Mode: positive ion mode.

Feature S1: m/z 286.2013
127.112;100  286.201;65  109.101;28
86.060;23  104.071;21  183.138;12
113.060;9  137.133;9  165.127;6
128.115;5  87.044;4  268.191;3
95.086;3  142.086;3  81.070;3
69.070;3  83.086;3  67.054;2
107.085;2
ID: The ion is C15H28NO4+. Retention time: 4.5 min.
Assigned peaks: 86.060 = C4H8NO+; 87.044 = C4H7O2+; 104.071 = C4H10NO2+; 109.101 = C8H13+; 113.060 = C6H9O2+; 127.112 = C8H15O+; 137.133 = C10H17+; 165.127 = C11H17O+; 183.138 = C11H19O2+; 286.201 = C15H28NO4+ precursor

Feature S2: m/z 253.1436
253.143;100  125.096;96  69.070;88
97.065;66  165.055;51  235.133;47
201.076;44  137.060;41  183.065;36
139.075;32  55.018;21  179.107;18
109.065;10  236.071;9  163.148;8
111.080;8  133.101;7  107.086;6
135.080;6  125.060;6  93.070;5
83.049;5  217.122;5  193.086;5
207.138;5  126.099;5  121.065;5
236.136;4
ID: The ion is C14H21O4+. Retention time: 4.4 min.
Assigned peaks: 55.018 = C3H3O+; 69.070 = C5H9+; 83.049 = C5H7O+; 93.070 = C7H9+; 97.065 = C6H9O+; 107.086 = C8H11+; 109.065 = C7H9O+; 111.080 = C7H11O+; 121.065 = C8H9O+; 125.060 = C7H9O2+; 125.096 = C8H13O+; 135.080 = C9H11O+; 137.060 = C8H9O2+; 139.075 = C8H11O2+; 163.148 = C12H19+ (C2H2O4 lost); 165.055 = C9H9O3+ (C5H12O lost); 179.107 = C11H15O2+ (C3H6O2 lost); 183.065 = C9H11O4+ (C5H10 lost); 193.086 = C11H13O3+ (C3H8O lost); 207.138 = C13H19O2+ (CH2O2 lost); 217.122 = C14H17O2+ (2 H2O lost); 235.133 = C14H19O3+ (H2O lost); 253.143 = C14H21O4+ precursor

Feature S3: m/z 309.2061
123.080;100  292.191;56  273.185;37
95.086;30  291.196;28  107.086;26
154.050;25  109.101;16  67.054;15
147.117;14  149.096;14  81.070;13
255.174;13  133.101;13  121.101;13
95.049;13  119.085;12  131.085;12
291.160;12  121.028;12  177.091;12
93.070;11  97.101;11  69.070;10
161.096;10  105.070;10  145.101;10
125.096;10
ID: The ion is C18H29O4+. Retention time: 4.3 min.
Assigned peaks: 67.054 = C5H7+; 69.070 = C5H9+; 81.070 = C6H9+; 93.070 = C7H9+; 95.049 = C6H7O+; 95.086 = C7H11+; 97.101 = C7H13+; 105.070 = C8H9+; 107.086 = C8H11+; 109.101 = C8H13+; 119.085 = C9H11+; 121.028 = C7H5O2+; 123.080 = C8H11O+; 125.096 = C8H13O+; 131.085 = C10H11+; 145.101 = C11H13+; 149.096 = C10H13O+; 161.096 = C11H13O+; 177.091 = C11H13O2+; 255.174 = C18H23O+ (3 H2O lost); 273.185 = C18H25O2+ (2 H2O lost); 291.196 = C18H27O3+ (H2O lost)

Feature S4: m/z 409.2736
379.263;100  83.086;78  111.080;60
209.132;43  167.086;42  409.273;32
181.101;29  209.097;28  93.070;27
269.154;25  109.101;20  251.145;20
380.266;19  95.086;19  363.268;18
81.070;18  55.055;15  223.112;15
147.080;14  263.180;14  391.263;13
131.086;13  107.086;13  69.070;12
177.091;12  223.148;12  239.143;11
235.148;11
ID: The ion is C27H37O3+. Retention time: 4.4 min.
Assigned peaks: 55.055 = C4H7+; 69.070 = C5H9+; 81.070 = C6H9+; 83.086 = C6H11+; 93.070 = C7H9+; 95.086 = C7H11+; 107.086 = C8H11+; 109.101 = C8H13+; 111.080 = C7H11O+; 131.086 = C10H11+; 147.080 = C10H11O+; 167.086 = C13H11+; 177.091 = C11H13O2+; 181.101 = C14H13+; 209.097 = C15H13O+; 209.132 = C16H17+; 223.112 = C16H15O+; 223.148 = C17H19+; 235.148 = C18H19+; 239.143 = C17H19O+; 263.180 = C20H23+; 269.154 = C18H21O2+; 363.268 = C26H35O+ (CH2O2 lost); 379.263 = C26H35O2+ (CH2O lost); 391.263 = C27H35O2+ (H2O lost); 409.273 = C27H37O3+ precursor

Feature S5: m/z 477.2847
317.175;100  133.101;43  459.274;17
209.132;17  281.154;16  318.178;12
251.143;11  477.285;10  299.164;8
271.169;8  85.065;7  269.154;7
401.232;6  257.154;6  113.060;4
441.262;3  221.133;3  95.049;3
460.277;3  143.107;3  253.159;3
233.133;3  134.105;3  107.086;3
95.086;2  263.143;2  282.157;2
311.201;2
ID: The ion is C27H41O7+. Retention time: 4.3 min.
Assigned peaks: 85.065 = C5H9O+; 113.060 = C6H9O2+; 209.132 = C16H17+; 251.143 = C18H19O+; 257.154 = C17H21O2+; 269.154 = C18H21O2+; 271.169 = C18H23O2+; 299.164 = C19H23O3+; 317.175 = C19H25O4+; 401.232 = C24H33O5+ (C3H8O2 lost); 459.274 = C27H39O6+ (H2O lost); 477.285 = C27H41O7+ precursor

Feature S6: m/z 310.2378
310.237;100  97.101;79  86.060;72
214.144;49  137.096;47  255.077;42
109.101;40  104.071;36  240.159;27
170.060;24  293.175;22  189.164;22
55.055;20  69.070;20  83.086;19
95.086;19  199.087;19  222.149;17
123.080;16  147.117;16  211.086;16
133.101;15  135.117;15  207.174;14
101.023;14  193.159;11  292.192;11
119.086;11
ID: The ion is C18H32NO3+. Retention time: 4.4 min.
Assigned peaks: 55.055 = C4H7+; 69.070 = C5H9+; 83.086 = C6H11+; 86.060 = C4H8NO+; 95.086 = C7H11+; 97.101 = C7H13+; 101.023 = C4H5O3+; 104.071 = C4H10NO2+; 109.101 = C8H13+; 119.086 = C9H11+; 123.080 = C8H11O+; 137.096 = C9H13O+; 189.164 = C14H21+; 193.159 = C13H21O+; 207.174 = C14H23O+; 214.144 = C11H20NO3+ (C7H12 lost); 222.149 = C13H20NO2+ (C5H12O lost); 240.159 = C13H22NO3+ (C5H10 lost); 310.237 = C18H32NO3+ precursor

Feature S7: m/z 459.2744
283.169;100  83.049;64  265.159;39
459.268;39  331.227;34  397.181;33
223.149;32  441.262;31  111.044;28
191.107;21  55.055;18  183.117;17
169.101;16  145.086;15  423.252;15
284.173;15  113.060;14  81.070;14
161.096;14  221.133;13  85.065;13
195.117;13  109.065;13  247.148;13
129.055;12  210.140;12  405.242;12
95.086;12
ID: The ion is C27H39O6+. Retention time: 4.2 min.
Assigned peaks: 55.055 = C4H7+; 81.070 = C6H9+; 83.049 = C5H7O+; 85.065 = C5H9O+; 95.086 = C7H11+; 109.065 = C7H9O+; 111.044 = C6H7O2+; 113.060 = C6H9O2+; 129.055 = C6H9O3+; 145.086 = C7H13O3+; 161.096 = C11H13O+; 169.101 = C13H13+; 183.117 = C14H15+; 191.107 = C12H15O2+; 195.117 = C15H15+; 210.140 = C16H18+•; 221.133 = C17H17+; 223.149 = C17H19+; 247.148 = C19H19+; 265.159 = C19H21O+; 283.169 = C19H23O2+; 331.227 = C21H31O3+; 405.242 = C27H33O3+ (3 H2O lost); 423.252 = C27H35O4+ (2 H2O lost); 441.262 = C27H37O5+ (H2O lost)

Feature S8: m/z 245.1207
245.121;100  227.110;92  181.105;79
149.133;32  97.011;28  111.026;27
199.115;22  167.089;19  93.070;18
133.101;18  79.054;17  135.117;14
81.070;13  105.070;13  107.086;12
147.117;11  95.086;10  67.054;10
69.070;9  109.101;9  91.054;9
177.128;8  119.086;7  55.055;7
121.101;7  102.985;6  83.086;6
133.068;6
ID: The ion is C12H21O3S+. Retention time: 4.4 min.
Assigned peaks: 55.055 = C4H7+; 67.054 = C5H7+; 69.070 = C5H9+; 79.054 = C6H7+; 81.070 = C6H9+; 83.086 = C6H11+; 91.054 = C7H7+; 93.070 = C7H9+; 95.086 = C7H11+; 97.011 = C5H5S+; 102.985 = C3H3O2S+; 105.070 = C8H9+; 107.086 = C8H11+; 109.101 = C8H13+; 111.026 = C6H7S+; 119.086 = C9H11+; 133.068 = C6H13OS+; 149.133 = C11H17+ (CH4O3S lost); 167.089 = C10H15S+ (C2H6O3 lost); 177.128 = C12H17O+ (H4O2S lost); 181.105 = C11H17S+ (CH2O2 + H2O lost); 199.115 = C11H19OS+ (CH2O2 lost); 227.110 = C12H19O2S+ (H2O lost); 245.121 = C12H21O3S+ precursor

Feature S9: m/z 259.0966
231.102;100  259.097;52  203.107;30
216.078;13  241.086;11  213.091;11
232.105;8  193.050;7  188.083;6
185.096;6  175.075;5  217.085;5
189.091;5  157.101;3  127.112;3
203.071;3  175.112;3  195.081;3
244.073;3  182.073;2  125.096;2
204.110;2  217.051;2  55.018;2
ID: The ion is C15H15O4+. Retention time: 4.4 min.
Assigned peaks: 175.075 = C11H11O2+ (C4H4O2 lost); 185.096 = C13H13O+ (C2H2O3 lost); 189.091 = C12H13O2+ (C3H2O2 lost); 193.050 = C10H9O4+ (C5H6 lost); 203.107 = C13H15O2+ (C2O2 lost); 213.091 = C14H13O2+ (CH2O2 lost); 216.078 = C13H12O3+•; 217.085 = C13H13O3+ (C2H2O lost); 231.102 = C14H15O3+ (CO lost); 241.086 = C15H13O3+ (H2O lost); 259.097 = C15H15O4+ precursor

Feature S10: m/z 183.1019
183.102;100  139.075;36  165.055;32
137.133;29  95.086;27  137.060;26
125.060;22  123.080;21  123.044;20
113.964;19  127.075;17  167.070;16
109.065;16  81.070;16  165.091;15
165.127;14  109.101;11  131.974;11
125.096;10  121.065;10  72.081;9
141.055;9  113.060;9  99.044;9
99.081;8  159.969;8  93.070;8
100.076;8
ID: Ion C10H15O3+, likely [M+H]+ of C10H14O3; structure open. Retention time: 4.3 min.
Assigned peaks: 81.070 = C6H9+; 93.070 = C7H9+ (C3H6O3 lost); 95.086 = C7H11+ (C3H4O3 lost); 99.044 = C5H7O2+ (C5H8O lost); 99.081 = C6H11O+ (C4H4O2 lost); 109.065 = C7H9O+ (C3H6O2 lost); 109.101 = C8H13+ (C2H2O3 lost); 113.060 = C6H9O2+ (C4H6O lost); 121.065 = C8H9O+ (C2H6O2 lost); 123.044 = C7H7O2+ (C3H8O lost); 123.080 = C8H11O+ (C2H4O2 lost); 125.060 = C7H9O2+ (C3H6O lost); 125.096 = C8H13O+ (C2H2O2 lost); 127.075 = C7H11O2+ (C3H4O lost); 137.060 = C8H9O2+ (C2H6O lost); 139.075 = C8H11O2+ (C2H4O lost); 141.055 = C7H9O3+ (C3H6 lost); 165.091 = C10H13O2+ (H2O lost); 167.070 = C9H11O3+ (CH4 lost); 183.102 = C10H15O3+ precursor

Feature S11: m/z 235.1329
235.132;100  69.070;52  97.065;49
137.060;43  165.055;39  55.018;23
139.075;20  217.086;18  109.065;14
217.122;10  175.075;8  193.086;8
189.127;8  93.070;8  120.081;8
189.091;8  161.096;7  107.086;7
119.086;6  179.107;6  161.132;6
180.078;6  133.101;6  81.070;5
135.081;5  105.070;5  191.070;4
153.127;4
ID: Precursor ion composition C14H19O3+; no structure assigned. Retention time: 4.5 min.
Assigned peaks: 55.018 = C3H3O+; 69.070 = C5H9+; 81.070 = C6H9+; 93.070 = C7H9+; 97.065 = C6H9O+; 105.070 = C8H9+; 107.086 = C8H11+; 109.065 = C7H9O+; 119.086 = C9H11+; 135.081 = C9H11O+; 137.060 = C8H9O2+ (C6H10O lost); 139.075 = C8H11O2+ (C6H8O lost); 153.127 = C10H17O+ (C4H2O2 lost); 161.096 = C11H13O+ (C3H6O2 lost); 161.132 = C12H17+ (C2H2O3 lost); 165.055 = C9H9O3+ (C5H10 lost); 175.075 = C11H11O2+ (C3H8O lost); 179.107 = C11H15O2+ (C3H4O lost); 180.078 = C10H12O3+•; 189.091 = C12H13O2+ (C2H6O lost); 189.127 = C13H17O+ (CH2O2 lost); 191.070 = C11H11O3+ (C3H8 lost); 193.086 = C11H13O3+ (C3H6 lost); 217.122 = C14H17O2+ (H2O lost); 235.132 = C14H19O3+ precursor

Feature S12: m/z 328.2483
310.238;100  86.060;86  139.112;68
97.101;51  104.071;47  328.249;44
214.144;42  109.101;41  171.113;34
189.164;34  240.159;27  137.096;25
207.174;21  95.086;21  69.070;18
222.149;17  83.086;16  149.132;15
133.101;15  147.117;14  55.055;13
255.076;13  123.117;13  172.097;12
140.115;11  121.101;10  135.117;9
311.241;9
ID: Ion C18H34NO4+, likely [M+H]+ of C18H33NO4; structure open. Retention time: 4.4 min.
Assigned peaks: 55.055 = C4H7+; 69.070 = C5H9+; 83.086 = C6H11+; 86.060 = C4H8NO+; 95.086 = C7H11+; 97.101 = C7H13+; 104.071 = C4H10NO2+; 109.101 = C8H13+; 137.096 = C9H13O+; 139.112 = C9H15O+; 149.132 = C11H17+; 172.097 = C8H14NO3+; 207.174 = C14H23O+; 214.144 = C11H20NO3+; 240.159 = C13H22NO3+ (C5H12O lost); 310.238 = C18H32NO3+ (H2O lost); 328.249 = C18H34NO4+ precursor

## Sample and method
Organism: Alternaria
Mass spectrometer: Q Exactive
Sample: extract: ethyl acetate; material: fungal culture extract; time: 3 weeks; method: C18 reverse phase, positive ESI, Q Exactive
Title: Chemical and Genetic Fungal Diversity
